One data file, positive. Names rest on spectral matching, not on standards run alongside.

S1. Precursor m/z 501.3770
70.0654|13.5 [C4H8N+]
72.0810|3.3
84.0809|57.3 [C5H10N+]
85.0842|3.0
86.0965|7.7 [C5H12N+]
101.1073|4.4 [C5H13N2+]
129.1024|100.0 [C6H13N2O+]
130.1058|6.8
147.1130|6.5 [C6H15N2O2+]
155.0816|5.3 [C7H11N2O2+]
197.1653|7.7 [C11H21N2O+]
242.1864|6.7 [C12H24N3O2+]
243.1702|7.0 [C12H23N2O3+]
260.1967|22.2 [C12H26N3O3+]
261.2001|2.5
329.1812|2.2
370.2812|2.4
501.3756|8.3 [C24H49N6O5+ (precursor)]
Which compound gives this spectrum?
Ion formula C24H49N6O5+; adduct and structure open. Retention 65 s.

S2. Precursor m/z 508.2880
52.9777|4.0
70.0654|95.3 [C4H8N+]
72.0810|12.6 [C4H10N+]
83.0612|3.9
84.0809|16.8 [C5H10N+]
86.0965|44.1 [C5H12N+]
91.8900|7.1
110.0714|61.7 [C5H8N3+]
129.1025|26.3 [C6H13N2O+]
156.0772|4.5 [C6H10N3O2+]
157.1335|28.1 [C8H17N2O+]
162.1027|4.8 [C9H12N3+]
166.0611|31.4 [C7H8N3O2+]
181.1082|5.6 [C8H13N4O+]
185.1291|5.1 [C9H17N2O2+]
190.0977|6.9 [C10H12N3O+]
207.1241|25.6 [C10H15N4O+]
209.1030|6.3
211.1450|5.3 [C11H19N2O2+]
227.1136|56.2 [C9H15N4O3+]
235.1187|100.0
236.1225|10.6
237.0978|23.8 [C10H13N4O3+]
238.1022|7.1
306.1559|18.3 [C14H20N5O3+]
324.1664|72.7 [C14H22N5O4+]
325.1705|13.8
508.2898|9.0 [C23H38N7O6+ (precursor)]
What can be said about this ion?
Likely formula C23H37N7O6 ([M+H]+, ion C23H38N7O6+). Retention 76 s.
Chance of each structure for C23H37N7O6 [M+H]+: CC(C)CC(NC(=O)C(C)N)C(=O)N1CCCC1C(=O)NC(Cc1c[nH]cn1)C(=O)NC(C)C(=O)O: 0.28 | CCC(C)C(NC(=O)C(C)N)C(=O)N1CCCC1C(=O)NC(Cc1cnc[nH]1)C(=O)NC(C)C(=O)O (in silico): 0.08 | something else: 0.64

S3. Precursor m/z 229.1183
69.0702|3.3
70.0654|15.5 [C4H8N+]
72.0810|3.5
84.0809|5.0 [C5H10N+]
85.0397|25.8 [C3H5N2O+]
86.0965|68.0 [C5H12N+]
87.0998|3.9
90.9476|2.0
113.0346|29.3 [C4H5N2O2+]
113.1074|15.0 [C6H13N2+]
116.0707|93.8 [C5H10NO2+]
117.0740|4.6
129.1025|3.8
141.1025|63.5 [C7H13N2O+ (C3H4O3 lost)]
142.1059|5.7
169.0972|57.4 [C8H13N2O2+ (C2H4O2 lost)]
170.1006|4.5
211.1079|100.0 [C10H15N2O3+ (H2O lost)]
212.1115|12.6
229.1181|5.0 [C10H17N2O4+ (precursor)]
What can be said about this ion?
Likely formula C10H16N2O4 ([M+H]+, ion C10H17N2O4+). Retention 75 s.
Chance of each structure for C10H16N2O4 [M+H]+: CC(C)CC1NC(=O)C(CC(=O)O)NC1=O: 0.17 | 2-(5-butan-2-yl-3,6-dioxopiperazin-2-yl)acetic acid, CCC(C)C1NC(=O)C(CC(=O)O)NC1=O (in silico): 0.04 | something else: 0.79

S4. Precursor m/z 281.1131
70.0290|31.5 [C3H4NO+]
70.0653|11.2
72.0810|13.5
74.0239|9.6
84.0808|11.4
86.0965|16.6
88.0393|4.1 [C3H6NO2+]
110.0714|3.6
120.0810|100.0 [C8H10N+]
121.0844|8.2
129.1023|7.1
130.0654|3.1 [C9H8N+]
131.0495|3.6 [C9H7O+]
149.0596|2.1 [C9H9O2+]
166.0864|47.3 [C9H12NO2+]
167.0900|4.1
175.0867|2.5 [C10H11N2O+]
189.1027|5.9
200.0709|4.9 [C12H10NO2+ (CH7NO3 lost)]
218.0808|2.5
223.0858|3.1
235.1077|39.0 [C12H15N2O3+ (CH2O2 lost)]
236.1111|4.3
246.0762|2.2 [C13H12NO4+ (H2O + NH3 lost)]
281.1129|9.0 [C13H17N2O5+ (precursor)]
Identity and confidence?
Level 3: C13H16N2O5 | [M+H]+ | Asp-Phe or isomer | NC(CC(=O)O)C(=O)NC(Cc1ccccc1)C(=O)O. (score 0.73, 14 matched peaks). Retention 76 s.

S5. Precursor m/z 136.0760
55.9349|10.2
90.0371|17.3
91.0542|100.0 [C7H7+ (CH3NO lost)]
118.0652|15.3 [C8H8N+ (H2O lost)]
119.0493|51.5 [C8H7O+ (NH3 lost)]
120.0446|36.9 [C7H6NO+ (CH4 lost)]
128.9509|21.4
136.0760|75.8 [C8H10NO+ (precursor)]
What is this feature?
Ion formula C8H10NO+; adduct and structure open. Retention 77 s.

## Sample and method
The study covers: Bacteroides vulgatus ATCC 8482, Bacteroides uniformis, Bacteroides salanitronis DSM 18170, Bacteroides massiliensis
Acquired on: Q Exactive
Preparation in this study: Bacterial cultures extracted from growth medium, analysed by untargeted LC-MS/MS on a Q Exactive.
Time: 72 h
Material: bacterial culture
Strain: Fusobacterium mortiferum
Treatment: no bile acids (control)
Project: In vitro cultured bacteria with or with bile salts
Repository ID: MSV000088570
